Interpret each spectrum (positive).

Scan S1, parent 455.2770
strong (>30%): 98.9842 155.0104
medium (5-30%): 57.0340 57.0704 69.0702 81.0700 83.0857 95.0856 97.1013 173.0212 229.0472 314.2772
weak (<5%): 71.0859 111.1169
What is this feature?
Ion C21H44O8P+, likely [M+H]+ of C21H43O8P; structure open. Likely class: Glycerophospholipids. Estimated probability 0.96. tR 6.1 min.
Assigned peaks: 229.0472 C6H14O7P+; 173.0212 C3H10O6P+; 155.0104 C3H8O5P+; 98.9842 H4O4P+; 97.1013 C7H13+; 95.0856 C7H11+; 83.0857 C6H11+; 81.0700 C6H9+; 71.0859 C5H11+; 69.0702 C5H9+; 57.0704 C4H9+; 57.0340 C3H5O+

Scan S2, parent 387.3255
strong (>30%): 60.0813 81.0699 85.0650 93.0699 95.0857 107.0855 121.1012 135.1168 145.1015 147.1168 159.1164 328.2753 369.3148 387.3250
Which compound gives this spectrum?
Ion formula C26H43O2+; adduct and structure open. Estimated probability 0.99. tR 6.2 min.
Assigned peaks: 387.3250 C26H43O2+ (precursor); 369.3148 C26H41O+ (loss of H2O); 328.2753 C23H36O+•; 159.1164 C12H15+; 147.1168 C11H15+; 145.1015 C11H13+; 135.1168 C10H15+; 107.0855 C8H11+; 95.0857 C7H11+; 93.0699 C7H9+; 85.0650 C5H9O+; 81.0699 C6H9+

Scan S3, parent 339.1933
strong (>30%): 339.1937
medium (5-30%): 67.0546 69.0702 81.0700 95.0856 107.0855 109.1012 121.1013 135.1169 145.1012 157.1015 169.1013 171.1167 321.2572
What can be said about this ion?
Ion C20H28NaO3+, likely [M+Na]+ of C20H28O3; structure open. Estimated probability 0.88. tR 6.2 min.
Assigned peaks: 339.1937 C20H28NaO3+ (precursor); 171.1167 C13H15+ (loss of C7H13NaO3); 169.1013 C13H13+ (loss of C7H15NaO3); 157.1015 C12H13+ (loss of C8H15NaO3); 145.1012 C11H13+ (loss of C9H15NaO3); 135.1169 C10H15+; 109.1012 C8H13+; 107.0855 C8H11+; 95.0856 C7H11+; 81.0700 C6H9+; 69.0702 C5H9+; 67.0546 C5H7+
Candidates for C20H28O3 [M+Na]+, with the chance of each: 5,6-epoxyretinoate, CC(C=CC12OC1(C)CCCC2(C)C)=CC=CC(C)=CC(=O)O, p=19%; hydroxyretinoate, CC(C=CC1=C(C)C(O)CCC1(C)C)=CC=CC(C)=CC(=O)O, p=6%; other, p=75%

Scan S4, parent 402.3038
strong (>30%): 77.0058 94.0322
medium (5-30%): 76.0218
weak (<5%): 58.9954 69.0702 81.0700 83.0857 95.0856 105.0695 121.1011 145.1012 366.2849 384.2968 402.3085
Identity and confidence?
Tentative composition C22H44NO3S+. Estimated probability 0.55. tR 6.3 min.
Assigned peaks: 402.3085 C22H44NO3S+ (precursor); 95.0856 C7H11+; 94.0322 C2H8NOS+; 81.0700 C6H9+; 77.0058 C2H5OS+; 76.0218 C2H6NS+

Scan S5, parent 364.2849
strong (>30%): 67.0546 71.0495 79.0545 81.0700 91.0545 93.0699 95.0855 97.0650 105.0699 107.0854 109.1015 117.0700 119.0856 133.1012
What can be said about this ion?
Ion C22H38NO3+, likely [M+NH4]+ of C22H34O3; structure open. Estimated probability 0.81. tR 6.3 min.
Assigned peaks: 133.1012 C10H13+; 119.0856 C9H11+; 117.0700 C9H9+; 109.1015 C8H13+; 107.0854 C8H11+; 105.0699 C8H9+; 97.0650 C6H9O+; 95.0855 C7H11+; 93.0699 C7H9+; 91.0545 C7H7+; 81.0700 C6H9+; 79.0545 C6H7+; 71.0495 C4H7O+; 67.0546 C5H7+

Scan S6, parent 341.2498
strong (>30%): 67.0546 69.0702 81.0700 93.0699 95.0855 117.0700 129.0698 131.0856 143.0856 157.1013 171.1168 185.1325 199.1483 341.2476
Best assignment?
Best formula C20H33FO3 as [M+H]+; not identified further. tR 6.3 min.
Assigned peaks: 341.2476 C20H34FO3+ (precursor); 185.1325 C14H17+ (loss of C6H17FO3); 171.1168 C13H15+ (loss of C7H19FO3); 157.1013 C12H13+ (loss of C8H21FO3); 143.0856 C11H11+ (loss of C9H23FO3); 131.0856 C10H11+; 129.0698 C10H9+; 117.0700 C9H9+; 95.0855 C7H11+; 93.0699 C7H9+; 81.0700 C6H9+; 69.0702 C5H9+; 67.0546 C5H7+

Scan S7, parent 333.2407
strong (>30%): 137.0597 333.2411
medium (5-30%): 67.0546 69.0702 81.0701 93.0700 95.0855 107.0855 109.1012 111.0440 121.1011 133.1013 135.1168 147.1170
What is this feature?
Ion formula C19H34NaO3+; adduct and structure open. This ion alone may not settle the call. Estimated probability 0.94. tR 6.3 min.
Assigned peaks: 333.2411 C19H34NaO3+ (precursor); 147.1170 C11H15+ (loss of C8H19NaO3); 137.0597 C8H9O2+ (loss of C11H25NaO); 135.1168 C10H15+ (loss of C9H19NaO3); 133.1013 C10H13+; 111.0440 C6H7O2+; 109.1012 C8H13+; 107.0855 C8H11+; 95.0855 C7H11+; 93.0700 C7H9+; 81.0701 C6H9+; 69.0702 C5H9+; 67.0546 C5H7+

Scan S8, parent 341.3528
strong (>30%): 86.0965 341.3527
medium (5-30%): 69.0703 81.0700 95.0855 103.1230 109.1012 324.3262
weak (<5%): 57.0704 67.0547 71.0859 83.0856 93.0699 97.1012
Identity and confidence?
Ion C21H45N2O+, likely [M+H]+ of C21H44N2O; structure open. Estimated probability 0.95. tR 6.4 min.
Assigned peaks: 341.3527 C21H45N2O+ (precursor); 324.3262 C21H42NO+ (loss of NH3); 109.1012 C8H13+; 103.1230 C5H15N2+; 95.0855 C7H11+; 86.0965 C5H12N+; 83.0856 C6H11+; 81.0700 C6H9+; 69.0703 C5H9+; 67.0547 C5H7+; 57.0704 C4H9+
Candidates for C21H44N2O [M+H]+, with the chance of each: N-(5-aminopentyl)hexadecanamide, CCCCCCCCCCCCCCCC(=O)NCCCCCN (in silico), p=11%; other, p=89%

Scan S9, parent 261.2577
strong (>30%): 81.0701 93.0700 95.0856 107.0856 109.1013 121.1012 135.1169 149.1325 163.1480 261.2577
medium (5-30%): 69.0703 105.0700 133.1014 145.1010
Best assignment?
Ion formula C19H33+; adduct and structure open. Estimated probability 1.00. tR 6.4 min.
Assigned peaks: 261.2577 C19H33+ (precursor); 163.1480 C12H19+ (loss of C7H14); 149.1325 C11H17+ (loss of C8H16); 135.1169 C10H15+ (loss of C9H18); 133.1014 C10H13+ (loss of C9H20); 109.1013 C8H13+ (loss of C11H20); 107.0856 C8H11+ (loss of C11H22); 105.0700 C8H9+ (loss of C11H24); 95.0856 C7H11+ (loss of C12H22); 93.0700 C7H9+ (loss of C12H24); 81.0701 C6H9+ (loss of C13H24); 69.0703 C5H9+ (loss of C14H24)

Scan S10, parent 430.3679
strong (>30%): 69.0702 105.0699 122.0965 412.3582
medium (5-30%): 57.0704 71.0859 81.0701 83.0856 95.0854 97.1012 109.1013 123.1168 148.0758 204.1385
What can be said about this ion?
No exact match. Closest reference: 3-hydroxyoctadecanoyl phenethylamine, CCCCCCCCCCCCCCCC(O)CC(=O)NCCc1ccccc1 ([M+H]+ 404.3523), shifted by +26.0157 (+C2H2). Formula C28H47NO2, [M+H]+. Most simply C2H2 more (two carbons and a double bond), position undetermined. The link is tentative. tR 6.5 min.
Assigned peaks: 412.3582 C28H46NO+ (loss of H2O); 204.1385 C13H18NO+; 148.0758 C9H10NO+; 123.1168 C9H15+; 122.0965 C8H12N+; 109.1013 C8H13+; 105.0699 C8H9+; 97.1012 C7H13+; 95.0854 C7H11+; 83.0856 C6H11+; 81.0701 C6H9+; 71.0859 C5H11+; 69.0702 C5H9+; 57.0704 C4H9+

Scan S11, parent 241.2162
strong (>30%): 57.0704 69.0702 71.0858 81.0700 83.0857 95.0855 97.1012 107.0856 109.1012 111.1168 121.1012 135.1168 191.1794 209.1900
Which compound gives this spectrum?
Ion C15H29O2+, likely [M+H]+ of C15H28O2; structure open. Estimated probability 0.77. tR 6.5 min.
Assigned peaks: 209.1900 C14H25O+ (loss of CH4O); 191.1794 C14H23+ (loss of CH6O2); 111.1168 C8H15+ (loss of C7H14O2); 109.1012 C8H13+ (loss of C7H16O2); 107.0856 C8H11+ (loss of C7H18O2); 97.1012 C7H13+ (loss of C8H16O2); 95.0855 C7H11+ (loss of C8H18O2); 83.0857 C6H11+ (loss of C9H18O2); 81.0700 C6H9+ (loss of C9H20O2); 71.0858 C5H11+ (loss of C10H18O2); 69.0702 C5H9+ (loss of C10H20O2); 57.0704 C4H9+ (loss of C11H20O2)

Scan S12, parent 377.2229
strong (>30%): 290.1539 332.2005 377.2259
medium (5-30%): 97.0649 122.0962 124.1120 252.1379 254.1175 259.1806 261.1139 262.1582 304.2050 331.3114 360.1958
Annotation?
No confident match or formula. tR 6.5 min.

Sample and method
Source given for the study: environmental samples
Mass spectrometer: Q Exactive
Preparation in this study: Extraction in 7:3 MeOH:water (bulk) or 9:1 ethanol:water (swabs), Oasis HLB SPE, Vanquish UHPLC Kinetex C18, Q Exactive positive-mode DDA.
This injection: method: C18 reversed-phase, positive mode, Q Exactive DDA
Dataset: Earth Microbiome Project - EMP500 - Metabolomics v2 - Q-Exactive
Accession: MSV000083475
